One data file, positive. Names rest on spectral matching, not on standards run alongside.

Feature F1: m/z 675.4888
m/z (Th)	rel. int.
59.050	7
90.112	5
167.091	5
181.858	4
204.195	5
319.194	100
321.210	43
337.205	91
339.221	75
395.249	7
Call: No annotation. Observed at 7.9 min.

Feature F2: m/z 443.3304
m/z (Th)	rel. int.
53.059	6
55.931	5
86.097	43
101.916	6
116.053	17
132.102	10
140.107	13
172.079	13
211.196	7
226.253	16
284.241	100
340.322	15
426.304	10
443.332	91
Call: Tentative composition C24H47N2O3S+. Confidence 0.70. Observed at 8.2 min.
Fragment ions: 443.332 precursor | 426.304 C24H44NO3S+ loss of NH3 | 340.322 C21H42NO2+ loss of C3H5NOS | 284.241 C17H34NS+ loss of C7H13NO3 | 226.253 C15H32N+ | 172.079 C8H14NOS+ | 140.107 C8H14NO+ | 132.102 C6H14NO2+ | 116.053 C5H10NS+ | 86.097 C5H12N+

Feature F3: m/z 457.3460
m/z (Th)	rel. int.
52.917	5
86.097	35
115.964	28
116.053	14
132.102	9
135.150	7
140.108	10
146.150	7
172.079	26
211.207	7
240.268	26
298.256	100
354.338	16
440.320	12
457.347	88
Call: Likely formula C25H48N2O3S ([M+H]+, ion C25H49N2O3S+). Class: Carboxylic acids and derivatives. Confidence 0.94. Observed at 8.8 min.
Fragment ions: 457.347 precursor | 440.320 C25H46NO3S+ loss of NH3 | 354.338 C22H44NO2+ loss of C3H5NOS | 298.256 C18H36NS+ loss of C7H13NO3 | 240.268 C16H34N+ | 211.207 C14H27O+ | 172.079 C8H14NOS+ | 140.108 C8H14NO+ | 132.102 C6H14NO2+ | 116.053 C5H10NS+ | 86.097 C5H12N+

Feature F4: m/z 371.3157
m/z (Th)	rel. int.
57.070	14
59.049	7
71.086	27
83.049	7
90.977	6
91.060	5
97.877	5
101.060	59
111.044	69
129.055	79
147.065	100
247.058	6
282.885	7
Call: [M+H]+, C22H42O4, CCCCC(CC)COC(=O)CCCCC(=O)OCC(CC)CCCC, Di(2-ethylhexyl) adipate [level 2]. Belongs to Fatty Acyls. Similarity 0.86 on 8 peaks. Observed at 9.0 min.
Fragment ions: 147.065 C6H11O4+ | 129.055 C6H9O3+ | 111.044 C6H7O2+ | 101.060 C5H9O2+ | 83.049 C5H7O+ | 71.086 C5H11+ | 59.049 C3H7O+ | 57.070 C4H9+

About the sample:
Species: Mus musculus
Instrument: Q Exactive
This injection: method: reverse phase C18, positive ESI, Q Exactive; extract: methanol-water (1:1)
Dataset: ABX 3D Mouse Plates 1-16
MassIVE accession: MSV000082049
